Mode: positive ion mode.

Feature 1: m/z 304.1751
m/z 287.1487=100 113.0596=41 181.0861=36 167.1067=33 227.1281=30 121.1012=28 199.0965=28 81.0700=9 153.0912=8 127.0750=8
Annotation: Likely formula C14H22O6 ([M+NH4]+, ion C14H26NO6+). Confidence 0.99. Retention 3.3 min.
Peak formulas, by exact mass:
- 81.0700 C6H9+
- 113.0596 C6H9O2+
- 121.1012 C9H13+
- 127.0750 C7H11O2+
- 153.0912 C9H13O2+
- 167.1067 C10H15O2+
- 199.0965 C10H15O4+
- 227.1281 C12H19O4+ (C2H7NO2 lost)
- 287.1487 C14H23O6+ (NH3 lost)

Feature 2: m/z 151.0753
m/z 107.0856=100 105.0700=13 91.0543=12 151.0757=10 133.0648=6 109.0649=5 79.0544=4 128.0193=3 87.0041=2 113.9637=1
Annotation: Likely formula C9H10O2 ([M+H]+, ion C9H11O2+). Likely class: Benzene and substituted derivatives. Confidence 0.99. Retention 3.3 min.
Candidates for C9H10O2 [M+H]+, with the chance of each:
- 3,4-Dimethylbenzoic acid, Cc1ccc(C(=O)O)cc1C: 23%
- Hydrocinnamic acid, O=C(O)CCc1ccccc1: 9%
- 3,5-dimethylbenzoic acid, Cc1cc(C)cc(C(=O)O)c1: 8%
- 2,3-dimethylbenzoic acid, Cc1cccc(C(=O)O)c1C: 7%
- 2,4-dimethylbenzoic acid, Cc1ccc(C(=O)O)c(C)c1: 5%
- none of these: 48%
Peak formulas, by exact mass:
- 79.0544 C6H7+ (C3H4O2 lost)
- 91.0543 C7H7+ (C2H4O2 lost)
- 105.0700 C8H9+ (CH2O2 lost)
- 107.0856 C8H11+ (CO2 lost)
- 109.0649 C7H9O+ (C2H2O lost)
- 133.0648 C9H9O+ (H2O lost)
- 151.0757 precursor

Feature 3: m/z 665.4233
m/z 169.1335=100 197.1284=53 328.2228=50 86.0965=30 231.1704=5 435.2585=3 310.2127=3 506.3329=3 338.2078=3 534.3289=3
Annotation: Likely formula C33H56N6O8 ([M+H]+, ion C33H57N6O8+). Likely class: Polypeptides. Confidence 0.98. Retention 3.3 min.
Peak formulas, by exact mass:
- 86.0965 C5H12N+
- 169.1335 C9H17N2O+
- 197.1284 C10H17N2O2+
- 231.1704 C11H23N2O3+
- 328.2228 C16H30N3O4+

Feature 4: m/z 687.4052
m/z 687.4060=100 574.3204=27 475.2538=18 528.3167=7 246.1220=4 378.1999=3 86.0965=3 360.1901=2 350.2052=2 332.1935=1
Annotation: Likely formula C33H56N6O8 ([M+Na]+, ion C33H56N6NaO8+). Likely class: Polypeptides. Confidence 0.97. Retention 3.3 min.
Peak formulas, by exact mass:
- 86.0965 C5H12N+
- 246.1220 C11H17N3NaO2+
- 574.3204 C27H45N5NaO7+
- 687.4060 precursor

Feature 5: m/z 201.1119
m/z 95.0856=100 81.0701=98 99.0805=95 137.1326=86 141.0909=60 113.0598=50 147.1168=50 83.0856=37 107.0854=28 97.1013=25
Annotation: Composition C10H17O4+; not identified further. Confidence 0.99. Retention 3.4 min.
Peak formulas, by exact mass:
- 81.0701 C6H9+
- 83.0856 C6H11+
- 95.0856 C7H11+
- 97.1013 C7H13+
- 99.0805 C6H11O+
- 107.0854 C8H11+ (C2H6O4 lost)
- 113.0598 C6H9O2+ (C4H8O2 lost)
- 141.0909 C8H13O2+ (C2H4O2 lost)

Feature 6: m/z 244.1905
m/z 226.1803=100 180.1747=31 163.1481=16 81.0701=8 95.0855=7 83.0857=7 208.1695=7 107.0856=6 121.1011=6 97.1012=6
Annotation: Likely formula C13H25NO3 ([M+H]+, ion C13H26NO3+). Confidence 0.99. Retention 3.4 min.
Candidates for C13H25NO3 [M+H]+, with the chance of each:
- 13-amino-13-oxotridecanoic acid, NC(=O)CCCCCCCCCCCC(=O)O (in silico): 21%
- none of these: 79%
Peak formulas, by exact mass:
- 81.0701 C6H9+
- 83.0857 C6H11+
- 95.0855 C7H11+
- 97.1012 C7H13+
- 107.0856 C8H11+
- 121.1011 C9H13+
- 163.1481 C12H19+ (CH7NO3 lost)
- 180.1747 C12H22N+ (CH2O2 + H2O lost)
- 208.1695 C13H22NO+ (2 H2O lost)
- 226.1803 C13H24NO2+ (H2O lost)

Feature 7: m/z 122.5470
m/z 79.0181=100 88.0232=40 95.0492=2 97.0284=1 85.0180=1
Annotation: No confident match or formula. Retention 3.4 min.

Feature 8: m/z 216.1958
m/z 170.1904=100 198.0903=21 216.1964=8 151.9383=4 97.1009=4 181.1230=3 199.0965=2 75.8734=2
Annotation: Likely formula C12H25NO2 ([M+H]+, ion C12H26NO2+). Likely class: Carboxylic acids and derivatives. Confidence 0.99. Retention 3.4 min.
Candidates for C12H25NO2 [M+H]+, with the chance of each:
- 2-aminododecanoic acid, CCCCCCCCCCC(N)C(=O)O: 41%
- CC(C)CCCCCCCC(N)C(=O)O (in silico): 6%
- none of these: 53%
Peak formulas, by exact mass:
- 170.1904 C11H24N+ (CH2O2 lost)
- 216.1964 precursor

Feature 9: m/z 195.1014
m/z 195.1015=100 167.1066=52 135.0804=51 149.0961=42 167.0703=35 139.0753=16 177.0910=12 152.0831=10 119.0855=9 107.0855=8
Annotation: Likely formula C11H14O3 ([M+H]+, ion C11H15O3+). Confidence 0.85. Retention 3.5 min.
Peak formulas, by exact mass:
- 107.0855 C8H11+ (C3H4O3 lost)
- 119.0855 C9H11+ (C2H4O3 lost)
- 135.0804 C9H11O+ (C2H4O2 lost)
- 139.0753 C8H11O2+ (C3H4O lost)
- 149.0961 C10H13O+ (CH2O2 lost)
- 152.0831 C9H12O2+•
- 167.0703 C9H11O3+ (C2H4 lost)
- 167.1066 C10H15O2+ (CO lost)
- 177.0910 C11H13O2+ (H2O lost)
- 195.1015 precursor

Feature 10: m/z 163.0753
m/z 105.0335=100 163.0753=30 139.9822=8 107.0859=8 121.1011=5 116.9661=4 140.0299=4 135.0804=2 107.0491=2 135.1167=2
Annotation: Composition C10H11O2+; not identified further. Confidence 1.00. Retention 3.5 min.
Peak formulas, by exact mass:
- 105.0335 C7H5O+ (C3H6O lost)
- 107.0859 C8H11+ (C2O2 lost)
- 163.0753 precursor

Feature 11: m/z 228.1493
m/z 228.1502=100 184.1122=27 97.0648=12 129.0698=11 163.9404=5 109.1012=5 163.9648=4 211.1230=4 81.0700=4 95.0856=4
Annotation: Composition C14H18N3+; not identified further. Confidence 0.92. Retention 3.5 min.
Peak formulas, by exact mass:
- 81.0700 C6H9+
- 95.0856 C7H11+
- 109.1012 C8H13+
- 129.0698 C10H9+ (C4H9N3 lost)
- 184.1122 C13H14N+ (CH4N2 lost)
- 211.1230 C14H15N2+ (NH3 lost)
- 228.1502 precursor

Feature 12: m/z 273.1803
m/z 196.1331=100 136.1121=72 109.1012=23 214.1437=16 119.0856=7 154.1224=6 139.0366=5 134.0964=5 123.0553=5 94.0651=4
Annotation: Likely formula C13H21NO4 ([M+NH4]+, ion C13H25N2O4+). Confidence 0.97. Retention 3.6 min.
Peak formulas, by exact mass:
- 94.0651 C6H8N+
- 109.1012 C8H13+
- 119.0856 C9H11+
- 123.0553 C6H7N2O+
- 134.0964 C9H12N+
- 136.1121 C9H14N+
- 154.1224 C9H16NO+
- 196.1331 C11H18NO2+ (C2H7NO2 lost)
- 214.1437 C11H20NO3+ (C2H5NO lost)

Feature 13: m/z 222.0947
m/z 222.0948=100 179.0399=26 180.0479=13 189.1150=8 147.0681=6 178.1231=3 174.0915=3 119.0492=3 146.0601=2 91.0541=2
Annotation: Likely formula C12H15NOS ([M+H]+, ion C12H16NOS+). Confidence 0.98. Retention 3.7 min.
Peak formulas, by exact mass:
- 91.0541 C7H7+
- 119.0492 C8H7O+
- 146.0601 C9H8NO+ (C3H8S lost)
- 147.0681 C9H9NO+•
- 174.0915 C11H12NO+ (CH4S lost)
- 178.1231 C11H16NO+ (CS lost)
- 179.0399 C9H9NOS+•
- 180.0479 C9H10NOS+ (C3H6 lost)
- 189.1150 C12H15NO+•
- 222.0948 precursor

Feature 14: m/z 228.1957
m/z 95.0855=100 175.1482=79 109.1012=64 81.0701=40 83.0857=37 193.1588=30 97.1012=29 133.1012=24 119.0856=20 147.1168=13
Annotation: Composition C13H26NO2+; not identified further. Likely class: Fatty Acyls. Confidence 1.00. Retention 3.8 min.
Peak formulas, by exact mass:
- 81.0701 C6H9+
- 83.0857 C6H11+
- 95.0855 C7H11+
- 97.1012 C7H13+
- 109.1012 C8H13+
- 119.0856 C9H11+
- 133.1012 C10H13+ (C3H13NO2 lost)
- 147.1168 C11H15+ (C2H11NO2 lost)
- 175.1482 C13H19+ (2 H2O + NH3 lost)
- 193.1588 C13H21O+ (H2O + NH3 lost)

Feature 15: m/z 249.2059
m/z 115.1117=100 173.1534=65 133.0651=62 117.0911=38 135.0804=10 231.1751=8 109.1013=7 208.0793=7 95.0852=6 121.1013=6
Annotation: Likely formula C13H28O4 ([M+H]+, ion C13H29O4+). Confidence 0.94. Retention 3.8 min.
Candidates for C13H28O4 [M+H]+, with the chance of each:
- Tri(propylene glycol) butyl ether, CCCCOCC(C)OCC(C)OCC(C)O: 18%
- 2-[2-(2-butoxypropoxy)propoxy]propan-1-ol, CCCCOC(C)COC(C)COC(C)CO: 5%
- 3-[3-(3-butoxypropoxy)propoxy]propan-1-ol, CCCCOCCCOCCCOCCCO: 4%
- none of these: 73%
Peak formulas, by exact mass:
- 95.0852 C7H11+
- 109.1013 C8H13+
- 115.1117 C7H15O+
- 117.0911 C6H13O2+
- 121.1013 C9H13+
- 173.1534 C10H21O2+ (C3H8O2 lost)

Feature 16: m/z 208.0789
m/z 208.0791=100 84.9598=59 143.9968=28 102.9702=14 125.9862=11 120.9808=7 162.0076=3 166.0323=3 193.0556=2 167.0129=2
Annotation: No annotation. Retention 3.8 min.

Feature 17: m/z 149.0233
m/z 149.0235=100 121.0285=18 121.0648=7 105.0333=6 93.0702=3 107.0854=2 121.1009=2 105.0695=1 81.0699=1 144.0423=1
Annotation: Composition C8H5O3+; not identified further. Confidence 1.00. Retention 4.0 min.
Peak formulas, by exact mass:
- 105.0333 C7H5O+ (CO2 lost)
- 121.0285 C7H5O2+ (CO lost)
- 149.0235 precursor

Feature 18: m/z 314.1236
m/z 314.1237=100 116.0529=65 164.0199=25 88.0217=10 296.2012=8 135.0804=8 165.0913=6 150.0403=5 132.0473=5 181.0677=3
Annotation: Not annotated. Retention 4.1 min.

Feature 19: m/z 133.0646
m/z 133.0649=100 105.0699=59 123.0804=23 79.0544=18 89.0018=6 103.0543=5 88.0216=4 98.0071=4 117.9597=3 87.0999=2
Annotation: Composition C9H9O+; not identified further. Confidence 1.00. Retention 4.1 min.
Peak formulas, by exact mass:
- 79.0544 C6H7+ (C3H2O lost)
- 103.0543 C8H7+ (CH2O lost)
- 105.0699 C8H9+ (CO lost)
- 133.0649 precursor

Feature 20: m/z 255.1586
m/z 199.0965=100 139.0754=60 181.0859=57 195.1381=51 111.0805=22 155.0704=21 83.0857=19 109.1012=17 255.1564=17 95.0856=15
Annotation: Composition C14H23O4+; not identified further. Confidence 0.99. Retention 4.1 min.
Peak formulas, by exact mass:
- 83.0857 C6H11+
- 95.0856 C7H11+
- 109.1012 C8H13+
- 111.0805 C7H11O+
- 139.0754 C8H11O2+
- 155.0704 C8H11O3+
- 181.0859 C10H13O3+ (C4H10O lost)
- 195.1381 C12H19O2+ (C2H4O2 lost)
- 199.0965 C10H15O4+ (C4H8 lost)
- 255.1564 precursor

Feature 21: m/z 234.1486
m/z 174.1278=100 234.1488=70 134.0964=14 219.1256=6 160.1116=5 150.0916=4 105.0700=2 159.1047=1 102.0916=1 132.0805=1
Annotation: Composition C14H20NO2+; not identified further. Confidence 1.00. Retention 4.1 min.
Peak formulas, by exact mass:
- 134.0964 C9H12N+
- 160.1116 C11H14N+ (C3H6O2 lost)
- 174.1278 C12H16N+ (C2H4O2 lost)
- 234.1488 precursor

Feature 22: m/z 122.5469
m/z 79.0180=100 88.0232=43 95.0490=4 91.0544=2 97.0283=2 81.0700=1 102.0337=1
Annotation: No annotation. Retention 4.1 min.

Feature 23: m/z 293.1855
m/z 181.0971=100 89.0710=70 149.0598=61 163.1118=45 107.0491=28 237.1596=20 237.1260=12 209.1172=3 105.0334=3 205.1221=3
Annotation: Likely formula C16H24N2O3 ([M+H]+, ion C16H25N2O3+). Likely class: Benzene and substituted derivatives. Confidence 0.94. Retention 4.2 min.
Candidates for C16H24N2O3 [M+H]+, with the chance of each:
- CCC(=O)NNC(=O)CCc1ccc(O)c(C(C)(C)C)c1 (in silico): 19%
- none of these: 81%
Peak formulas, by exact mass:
- 89.0710 C3H9N2O+
- 107.0491 C7H7O+
- 149.0598 C9H9O2+
- 163.1118 C11H15O+
- 181.0971 C9H13N2O2+
- 237.1596 C13H21N2O2+ (C3H4O lost)

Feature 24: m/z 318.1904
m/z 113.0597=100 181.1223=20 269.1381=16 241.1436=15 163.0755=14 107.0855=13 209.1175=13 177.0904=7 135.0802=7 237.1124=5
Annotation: Likely formula C15H24O6 ([M+NH4]+, ion C15H28NO6+). Confidence 0.98. Retention 4.3 min.
Peak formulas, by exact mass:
- 107.0855 C8H11+
- 113.0597 C6H9O2+
- 135.0802 C9H11O+
- 163.0755 C10H11O2+
- 181.1223 C11H17O2+
- 209.1175 C12H17O3+
- 237.1124 C13H17O4+ (C2H11NO2 lost)
- 241.1436 C13H21O4+ (C2H7NO2 lost)
- 269.1381 C14H21O5+ (CH7NO lost)

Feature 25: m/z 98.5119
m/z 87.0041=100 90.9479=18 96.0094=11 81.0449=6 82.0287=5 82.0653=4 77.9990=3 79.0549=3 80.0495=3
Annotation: No confident match or formula. Retention 4.4 min.

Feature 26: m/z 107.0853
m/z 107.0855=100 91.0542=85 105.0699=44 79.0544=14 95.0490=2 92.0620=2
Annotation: Composition C8H11+; not identified further. Confidence 1.00. Retention 4.5 min.
Candidates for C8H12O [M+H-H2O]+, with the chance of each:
- 2,5-dimethylcyclohexa-2,4-dien-1-ol, CC1=CC=C(C)C(O)C1: 7%
- 1,5-dimethylcyclohexa-2,4-dien-1-ol, CC1=CC=CC(C)(O)C1: 6%
- 1,4-dimethylcyclohexa-2,4-dien-1-ol, CC1=CCC(C)(O)C=C1: 5%
- none of these: 82%
Peak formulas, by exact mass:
- 79.0544 C6H7+ (C2H4 lost)
- 91.0542 C7H7+ (CH4 lost)
- 107.0855 precursor

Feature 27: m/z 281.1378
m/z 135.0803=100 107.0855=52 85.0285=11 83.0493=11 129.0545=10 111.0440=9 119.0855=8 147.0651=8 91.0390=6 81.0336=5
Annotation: Composition C15H21O5+; not identified further. Confidence 0.99. Retention 4.5 min.
Candidates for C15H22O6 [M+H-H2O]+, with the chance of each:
- Cc1ccc(C2OC(CO)C(O)C(C(O)CO)O2)cc1C: 9%
- Cc1ccc(C2OCC(O)C(C(O)C(O)CO)O2)c(C)c1: 5%
- none of these: 86%
Peak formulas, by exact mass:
- 81.0336 C5H5O+
- 83.0493 C5H7O+
- 85.0285 C4H5O2+
- 91.0390 C3H7O3+
- 107.0855 C8H11+
- 111.0440 C6H7O2+
- 119.0855 C9H11+
- 129.0545 C6H9O3+
- 135.0803 C9H11O+
- 147.0651 C6H11O4+

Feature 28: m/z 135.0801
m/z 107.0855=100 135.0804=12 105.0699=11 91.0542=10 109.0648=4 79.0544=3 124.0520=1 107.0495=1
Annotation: Composition C9H11O+; not identified further. Confidence 1.00. Retention 4.6 min.
Peak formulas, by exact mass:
- 91.0542 C7H7+ (C2H4O lost)
- 105.0699 C8H9+ (CH2O lost)
- 107.0855 C8H11+ (CO lost)
- 109.0648 C7H9O+ (C2H2 lost)
- 135.0804 precursor

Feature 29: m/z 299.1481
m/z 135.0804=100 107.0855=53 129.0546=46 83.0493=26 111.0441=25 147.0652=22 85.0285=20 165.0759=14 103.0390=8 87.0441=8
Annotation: Likely formula C15H22O6 ([M+H]+, ion C15H23O6+). Confidence 0.98. Retention 4.6 min.
Candidates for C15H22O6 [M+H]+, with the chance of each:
- Cc1ccc(C2OCC(O)C(C(O)C(O)CO)O2)cc1C: 11%
- Cc1ccc(C2OC(CO)C(O)C(C(O)CO)O2)cc1C: 8%
- Cc1ccc(C2OCC(O)C(C(O)C(O)CO)O2)c(C)c1: 6%
- none of these: 75%
Peak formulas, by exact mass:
- 83.0493 C5H7O+
- 85.0285 C4H5O2+
- 87.0441 C4H7O2+
- 103.0390 C4H7O3+
- 107.0855 C8H11+
- 111.0441 C6H7O2+
- 129.0546 C6H9O3+
- 135.0804 C9H11O+
- 147.0652 C6H11O4+
- 165.0759 C6H13O5+

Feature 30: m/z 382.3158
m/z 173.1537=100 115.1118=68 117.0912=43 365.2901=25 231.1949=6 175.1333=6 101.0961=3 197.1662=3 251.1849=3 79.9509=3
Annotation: Likely formula C19H40O6 ([M+NH4]+, ion C19H44NO6+). Confidence 0.99. Retention 4.6 min.
Candidates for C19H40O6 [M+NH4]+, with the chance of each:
- 5,8,11,14-tetramethyl-4,7,10,13,16-pentaoxaicosan-2-ol, CCCCOCC(C)OCC(C)OCC(C)OCC(C)OCC(C)O: 47%
- CCCCOC(C)COC(C)COC(C)COC(C)COC(C)CO: 11%
- CC(C)COC(C)COC(C)COC(C)COC(C)COC(C)CO: 9%
- none of these: 33%
Peak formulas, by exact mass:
- 115.1118 C7H15O+
- 117.0912 C6H13O2+
- 173.1537 C10H21O2+
- 175.1333 C9H19O3+
- 365.2901 C19H41O6+ (NH3 lost)

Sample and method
Source: Homo sapiens
Instrument: Q Exactive
Sample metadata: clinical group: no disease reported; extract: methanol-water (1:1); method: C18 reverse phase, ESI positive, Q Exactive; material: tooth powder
Title: phase2 1000 teeth
Repository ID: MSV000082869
